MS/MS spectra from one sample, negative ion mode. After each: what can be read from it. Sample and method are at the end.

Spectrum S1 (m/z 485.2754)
59.014;100 "C2H3O2-" | 163.040;15 "C9H7O3-" | 119.050;10 "C8H7O-"
ID: Best ion formula, uncertain: C25H41O9-. CE 27.5.

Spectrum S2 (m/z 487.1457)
163.040;100 "C9H7O3-" | 119.050;90 "C8H7O-" | 325.093;11 "C15H17O8-" | 145.029;7 "C9H5O2-" | 164.044;3 | 153.020;3 | 120.053;3 | 116.929;2
ID: C21H27O13-; most likely C21H28O13 as [M-H]-. No structure assigned. Class: Organooxygen compounds. CE 27.5.

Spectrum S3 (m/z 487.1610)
145.030;100 "C9H5O2-" | 307.082;44 "C15H15O7-" | 117.035;27 "C8H5O-" | 487.162;20 "C25H27O10- (precursor)" | 179.071;14 "C10H11O3-" | 146.038;14 "C9H6O2-•" | 119.050;14 "C8H7O-" | 164.048;12 "C9H8O3-•" | 163.040;11 "C9H7O3-" | 59.014;9 "C2H3O2-" | 61.988;8 | 161.061;6 "C10H9O2-" | 71.014;4 "C3H3O2-" | 308.086;3
ID: C25H27O10-; most likely C25H28O10 as [M-H]-. No structure assigned. CE 27.5.

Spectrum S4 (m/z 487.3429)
487.343;100 "C30H47O5- (precursor)" | 163.040;1 "C9H7O3-" | 61.988;1 | 119.050;1 "C8H7O-" | 59.014;1 "C2H3O2-" | 119.041;1 | 409.313;1 "C28H41O2- (loss of C2H6O3)"
ID: Composition C30H47O5-; not identified further. CE 27.5.

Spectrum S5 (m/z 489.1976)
103.004;100 "C3H3O4-" | 75.009;91 "C2H3O3-" | 283.104;21 "C10H19O9-" | 59.014;18 "C2H3O2-" | 72.993;15 "C2HO3-" | 71.014;13 "C3H3O2-" | 190.027;13 "C10H6O4-•" | 205.050;11 "C11H9O4-" | 101.024;10 "C4H5O3-" | 103.040;9 "C4H7O3-" | 223.061;7 | 89.024;7 "C3H5O3-" | 61.988;6 | 113.024;5 "C5H5O3-"
ID: Composition C22H33O12-; not identified further. CE 27.5.

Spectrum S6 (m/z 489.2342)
57.035;100 "C3H5O-" | 59.014;99 "C2H3O2-" | 99.045;92 "C5H7O2-" | 101.024;34 "C4H5O3-" | 125.025;27 "C6H5O3-" | 71.014;24 "C3H3O2-" | 183.139;17 "C11H19O2-" | 85.030;10 "C4H5O2-" | 161.045;10 "C6H9O5-" | 61.988;9 | 113.025;9 "C5H5O3-" | 73.029;8 "C3H5O2-" | 345.190;7 | 284.033;7
ID: C23H37O11-; most likely C23H38O11 as [M-H]-. No structure assigned. CE 27.5.

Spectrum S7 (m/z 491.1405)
251.056;100 "C12H11O6-" | 281.066;66 "C13H13O7-" | 209.046;39 "C10H9O5-" | 167.035;25 "C8H7O4-" | 311.077;19 "C14H15O8-" | 371.098;14 | 239.056;13 "C11H11O6-" | 123.045;12 "C7H7O2-" | 221.046;11 "C11H9O5-" | 125.024;8 "C6H5O3-" | 83.014;8 "C4H3O2-" | 491.140;8 "C20H27O14- (precursor)" | 137.061;7 "C8H9O2-" | 139.040;7 "C7H7O3-"
ID: C20H27O14-; most likely C20H28O14 as [M-H]-. No structure assigned. Class: Organooxygen compounds. CE 27.5.
Ranked candidates for C20H28O14 [M-H]-: 0.49 CC(=O)c1c(O)c(C2OC(CO)C(O)C(O)C2O)c(O)c(C2OC(CO)C(O)C(O)C2O)c1O; 0.51 other

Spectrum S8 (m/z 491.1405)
251.056;100 "C12H11O6-" | 281.067;60 "C13H13O7-" | 209.045;36 "C10H9O5-" | 167.035;31 "C8H7O4-" | 311.079;19 | 371.099;17 "C16H19O10-" | 123.045;15 "C7H7O2-" | 239.056;15 "C11H11O6-" | 59.014;14 "C2H3O2-" | 491.137;11 "C20H27O14- (precursor)" | 221.045;11 "C11H9O5-" | 83.014;10 "C4H3O2-" | 125.024;9 "C6H5O3-" | 139.040;8 "C7H7O3-"
ID: C20H27O14-; most likely C20H28O14 as [M-H]-. No structure assigned. Class: Organooxygen compounds. CE 27.5.
Ranked candidates for C20H28O14 [M-H]-: 0.49 CC(=O)c1c(O)c(C2OC(CO)C(O)C(O)C2O)c(O)c(C2OC(CO)C(O)C(O)C2O)c1O; 0.51 other

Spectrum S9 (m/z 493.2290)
71.014;100 "C3H3O2-" | 101.024;81 "C4H5O3-" | 493.229;65 "C22H37O12- (precursor)" | 161.046;55 "C6H9O5-" | 59.014;54 "C2H3O2-" | 85.030;46 "C4H5O2-" | 113.024;43 "C5H5O3-" | 73.030;32 "C3H5O2-" | 331.176;28 "C16H27O7-" | 89.024;24 "C3H5O3-" | 61.988;14 | 83.014;14 "C4H3O2-" | 99.009;13 "C4H3O3-" | 119.035;9 "C4H7O4-"
ID: Composition C22H37O12-; not identified further. CE 27.5.

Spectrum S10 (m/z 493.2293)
59.014;100 "C2H3O2-" | 99.045;90 "C5H7O2-" | 57.035;79 "C3H5O-" | 349.187;51 | 125.025;36 "C6H5O3-" | 71.014;35 "C3H3O2-" | 101.024;35 "C4H5O3-" | 89.024;21 "C3H5O3-" | 113.025;20 "C5H5O3-" | 331.176;19 "C16H27O7-" | 85.030;13 "C4H5O2-" | 61.988;12 | 161.046;11 "C6H9O5-" | 493.229;11 "C22H37O12- (precursor)"
ID: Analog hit: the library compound | CC12CCC(C(OC3OC(COC4OCC(O)(CO)C4O)C(O)C(O)C3O)C1)C(C)(C)O2 | [M+HCOO]- | delta -15.9949 | -O. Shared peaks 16, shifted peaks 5. Formula C21H36O10, [M+HCOO]-. The scaffold is a hypothesis. CE 27.5.

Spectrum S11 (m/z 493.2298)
59.014;100 "C2H3O2-" | 71.014;80 "C3H3O2-" | 101.024;64 "C4H5O3-" | 89.024;51 "C3H5O3-" | 113.025;40 "C5H5O3-" | 85.030;38 "C4H5O2-" | 161.046;34 "C6H9O5-" | 73.030;31 "C3H5O2-" | 153.019;31 "C7H5O4-" | 168.043;31 "C8H8O4-•" | 163.061;29 "C6H11O5-" | 205.072;29 "C8H13O6-" | 119.035;26 "C4H7O4-" | 143.035;22 "C6H7O4-"
ID: C22H37O12-; most likely C22H38O12 as [M-H]-. No structure assigned. CE 27.5.

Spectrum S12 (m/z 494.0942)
61.988;100 | 431.099;17 | 284.033;9 | 255.030;8 | 285.040;8 "C15H9O6-" | 59.014;8 "C2H3O2-" | 227.035;5 "C13H7O4-" | 71.014;5 "C3H3O2-" | 101.025;5 "C4H5O3-" | 89.025;3 | 99.009;3 | 163.061;2 | 205.072;2 | 119.035;2
ID: Formula only (level 4): ion C21H20NO13-; adduct uncertain. CE 27.5.

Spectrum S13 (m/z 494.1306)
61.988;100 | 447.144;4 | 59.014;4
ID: The ion is best explained as C22H24NO12-. CE 27.5.

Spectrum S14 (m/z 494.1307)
61.988;100 | 59.014;12 "C2H3O2-" | 269.082;3 | 71.014;2
ID: The ion is best explained as C22H24NO12-. CE 27.5.

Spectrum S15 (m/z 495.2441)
59.014;100 "C2H3O2-" | 71.014;65 "C3H3O2-" | 101.024;55 "C4H5O3-" | 89.024;54 "C3H5O3-" | 163.061;50 "C6H11O5-" | 495.245;46 "C22H39O12- (precursor)" | 349.187;43 "C16H29O8-" | 205.072;29 "C8H13O6-" | 85.030;26 "C4H5O2-" | 113.025;24 "C5H5O3-" | 119.035;23 "C4H7O4-" | 73.029;21 "C3H5O2-" | 61.988;20 | 143.035;19 "C6H7O4-"
ID: Composition C22H39O12-; not identified further. CE 27.5.

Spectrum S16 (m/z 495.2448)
435.223;100 "C20H35O10- (loss of C2H4O2)" | 289.165;49 | 71.014;39 "C3H3O2-" | 59.014;35 "C2H3O2-" | 101.024;32 "C4H5O3-" | 113.025;23 "C5H5O3-" | 85.029;21 "C4H5O2-" | 73.030;19 "C3H5O2-" | 161.046;17 "C6H9O5-" | 61.988;15 | 436.227;10 | 95.014;10 "C5H3O2-" | 89.025;8 "C3H5O3-" | 99.009;7 "C4H3O3-"
ID: Composition C22H39O12-; not identified further. CE 27.5.

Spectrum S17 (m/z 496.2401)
61.988;100 | 152.035;5 "C7H6NO3-" | 59.014;4 | 451.330;3 | 395.191;2
ID: Formula only (level 4): ion C21H38NO12-; adduct uncertain. CE 27.5.

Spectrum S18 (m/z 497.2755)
497.276;100 "C26H41O9- (precursor)" | 59.014;43 "C2H3O2-" | 293.212;28 "C18H29O3-" | 71.014;25 "C3H3O2-" | 73.029;22 "C3H5O2-" | 101.024;19 "C4H5O3-" | 455.265;17 "C24H39O8- (loss of C2H2O)" | 275.202;10 "C18H27O2-" | 437.254;7 | 83.014;7 "C4H3O2-" | 89.025;6 "C3H5O3-" | 85.029;5 "C4H5O2-" | 113.024;5 "C5H5O3-" | 211.133;3
ID: Composition C26H41O9-; not identified further. CE 27.5.

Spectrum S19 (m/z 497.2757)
497.276;100 "C26H41O9- (precursor)" | 71.014;20 "C3H3O2-" | 59.014;18 "C2H3O2-" | 101.024;11 "C4H5O3-" | 61.988;11 | 85.030;10 "C4H5O2-" | 113.024;7 "C5H5O3-" | 137.097;7 "C9H13O-" | 73.029;7 "C3H5O2-" | 319.228;6 | 89.024;6 "C3H5O3-" | 99.009;5 "C4H3O3-" | 119.087;4 "C9H11-" | 83.014;3 "C4H3O2-"
ID: Composition C26H41O9-; not identified further. CE 27.5.

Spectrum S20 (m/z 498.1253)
61.988;100 | 59.014;19 "C2H3O2-" | 315.087;18 "C17H15O6-" | 71.014;10 "C3H3O2-" | 167.035;7 "C8H7O4-" | 125.025;7 "C6H5O3-" | 345.099;5 "C18H17O7-" | 89.024;5 "C3H5O3-" | 438.206;4 | 101.024;4 "C4H5O3-" | 396.195;4 | 420.153;4 | 470.547;4 | 85.030;4
ID: Precursor ion composition C21H24NO13-; no structure assigned. CE 27.5.

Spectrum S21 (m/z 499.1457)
499.146;100 "C22H27O13- (precursor)" | 191.056;79 "C7H11O6-" | 93.035;68 "C6H5O-" | 119.050;29 "C8H7O-" | 163.040;21 "C9H7O3-" | 173.045;21 "C7H9O5-" | 337.093;15 "C16H17O8-" | 87.009;14 "C3H3O3-" | 67.019;11 "C4H3O-" | 111.045;10 "C6H7O2-" | 61.988;9 | 60.993;4 "CHO3-" | 85.030;4 "C4H5O2-" | 71.014;3 "C3H3O2-"
ID: Composition C22H27O13-; not identified further. CE 27.5.

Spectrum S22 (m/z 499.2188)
149.097;100 "C10H13O-" | 457.208;24 "C22H33O10- (loss of C2H2O)" | 59.014;19 "C2H3O2-" | 71.014;11 "C3H3O2-" | 161.045;9 "C6H9O5-" | 101.024;7 "C4H5O3-" | 113.025;6 "C5H5O3-" | 85.030;5 "C4H5O2-" | 150.100;4 | 73.030;4 "C3H5O2-" | 499.224;4 "C24H35O11- (precursor)" | 89.024;3 | 458.213;2
ID: C24H35O11-; most likely C24H36O11 as [M-H]-. No structure assigned. CE 27.5.

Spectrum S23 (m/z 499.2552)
99.009;100 "C4H3O3-" | 68.998;35 "C3HO2-" | 73.029;9 "C3H5O2-" | 71.014;8 "C3H3O2-" | 59.014;6 "C2H3O2-" | 161.046;5 "C6H9O5-" | 101.024;5 "C4H5O3-" | 113.024;4 "C5H5O3-" | 85.030;4 "C4H5O2-" | 89.024;3 | 119.035;2 | 61.988;2
ID: C25H39O10-; most likely C25H40O10 as [M-H]-. No structure assigned. CE 27.5.

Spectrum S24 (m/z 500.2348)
61.988;100 | 59.014;10 "C2H3O2-" | 71.014;6 "C3H3O2-" | 89.024;6 "C3H5O3-" | 101.025;3 | 119.035;2 | 113.024;2
ID: Precursor ion composition C20H38NO13-; no structure assigned. CE 27.5.

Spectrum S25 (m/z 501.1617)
151.040;100 "C8H7O3-" | 59.014;16 "C2H3O2-" | 137.025;10 "C7H5O3-" | 121.030;9 "C7H5O2-" | 459.151;8 "C20H27O12- (loss of C2H2O)" | 93.035;7 "C6H5O-" | 91.019;7 | 71.014;5 "C3H3O2-" | 101.024;5 "C4H5O3-" | 113.025;4 | 152.043;4 | 119.014;3 | 61.988;3 | 501.158;3 "C22H29O13- (precursor)"
ID: Composition C22H29O13-; not identified further. CE 27.5.

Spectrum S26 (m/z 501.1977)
193.087;100 "C11H13O3-" | 163.040;71 "C9H7O3-" | 178.063;70 "C10H10O3-•" | 59.014;15 "C2H3O2-" | 101.024;13 "C4H5O3-" | 71.014;12 "C3H3O2-" | 135.045;10 "C8H7O2-" | 113.024;6 "C5H5O3-" | 161.045;6 "C6H9O5-" | 85.029;5 "C4H5O2-" | 194.090;5 | 143.035;5 "C6H7O4-" | 501.198;5 "C23H33O12- (precursor)" | 73.029;4 "C3H5O2-"
ID: C23H33O12-; most likely C23H34O12 as [M-H]-. No structure assigned. CE 27.5.
Ranked candidates for C23H34O12 [M-H]-: 0.23 C=CCc1cc(OC)c(OC2OC(CO)C(O)C(O)C2OC2OC(C)C(O)C(O)C2O)c(OC)c1; 0.07 C=CCc1cc(OC)c(OC2OC(COC3OC(C)C(O)C(O)C3O)C(O)C(O)C2O)c(OC)c1; 0.70 other

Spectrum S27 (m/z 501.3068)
279.233;100 "C18H31O2-" | 59.014;99 "C2H3O2-" | 280.236;7 | 113.025;5 "C5H5O3-" | 71.014;5 "C3H3O2-" | 101.024;4 | 293.248;3 | 321.243;3 | 161.046;2
ID: Best ion formula, uncertain: C26H45O9-. CE 27.5.

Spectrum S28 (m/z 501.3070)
501.307;100 "C26H45O9- (precursor)" | 71.014;32 "C3H3O2-" | 59.014;32 "C2H3O2-" | 101.024;21 "C4H5O3-" | 85.030;17 "C4H5O2-" | 113.025;13 "C5H5O3-" | 73.029;9 "C3H5O2-" | 161.045;8 "C6H9O5-" | 89.025;8 "C3H5O3-" | 83.014;6 "C4H3O2-" | 99.009;4 "C4H3O3-" | 61.988;4 | 95.014;3 "C5H3O2-" | 86.001;2
ID: Composition C26H45O9-; not identified further. CE 27.5.

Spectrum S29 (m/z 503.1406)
179.035;100 "C9H7O4-" | 89.024;40 "C3H5O3-" | 59.014;38 "C2H3O2-" | 71.014;33 "C3H3O2-" | 179.056;21 "C6H11O6-" | 101.025;21 "C4H5O3-" | 107.050;20 "C7H7O-" | 119.035;16 "C4H7O4-" | 125.025;14 "C6H5O3-" | 383.076;14 | 113.024;13 "C5H5O3-" | 135.030;11 "C4H7O5-" | 187.041;11 "C11H7O3-" | 61.988;7
ID: C21H27O14-; most likely C21H28O14 as [M-H]-. No structure assigned. CE 27.5.

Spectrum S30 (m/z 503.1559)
135.045;100 "C8H7O2-" | 187.040;66 "C11H7O3-" | 161.061;32 "C10H9O2-" | 115.055;26 "C9H7-" | 117.071;14 "C9H9-" | 59.014;13 "C2H3O2-" | 163.040;8 "C9H7O3-" | 91.055;7 "C7H7-" | 133.066;7 "C9H9O-" | 71.014;5 "C3H3O2-" | 205.051;5 "C11H9O4-" | 61.988;5 | 101.024;4 | 93.035;4
ID: Composition C25H27O11-; not identified further. CE 27.5.

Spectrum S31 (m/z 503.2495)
59.014;100 "C2H3O2-" | 461.239;80 "C22H37O10- (loss of C2H2O)" | 71.014;49 "C3H3O2-" | 101.024;28 "C4H5O3-" | 315.181;25 "C16H27O6-" | 85.030;25 "C4H5O2-" | 161.046;21 "C6H9O5-" | 113.025;19 "C5H5O3-" | 73.029;16 "C3H5O2-" | 503.250;12 "C24H39O11- (precursor)" | 99.009;9 "C4H3O3-" | 89.024;9 "C3H5O3-" | 462.243;8 | 83.014;7 "C4H3O2-"
ID: C24H39O11-; most likely C24H40O11 as [M-H]-. No structure assigned. CE 27.5.

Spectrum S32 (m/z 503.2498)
59.014;100 "C2H3O2-" | 461.239;64 "C22H37O10- (loss of C2H2O)" | 71.014;44 "C3H3O2-" | 101.024;24 "C4H5O3-" | 315.181;24 | 85.030;23 "C4H5O2-" | 161.046;19 "C6H9O5-" | 113.025;18 "C5H5O3-" | 73.029;15 "C3H5O2-" | 503.250;10 "C24H39O11- (precursor)" | 462.242;8 | 99.009;7 "C4H3O3-" | 89.024;7 "C3H5O3-" | 83.014;6 "C4H3O2-"
ID: Composition C24H39O11-; not identified further. CE 27.5.

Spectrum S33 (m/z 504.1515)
188.072;100 "C11H10NO2-" | 164.072;22 "C9H10NO2-" | 147.045;13 "C9H7O2-" | 96.009;8 "C4H2NO2-" | 61.988;7 | 504.151;5 "C24H26NO11- (precursor)" | 189.075;4 | 59.014;4 | 71.014;4 | 145.066;4 | 72.009;3 | 97.017;3 | 161.045;2 | 101.025;2
ID: Formula C24H27NO11 ([M-H]-), rings plus double bonds: 12. No structure assigned. CE 27.5.

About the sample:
Source given for the study: Arundina graminifolia
Mass spectrometer: Q Exactive
Data set: Reference metabolome of Arundina graminifolia, several tissues, redundant spectra removed
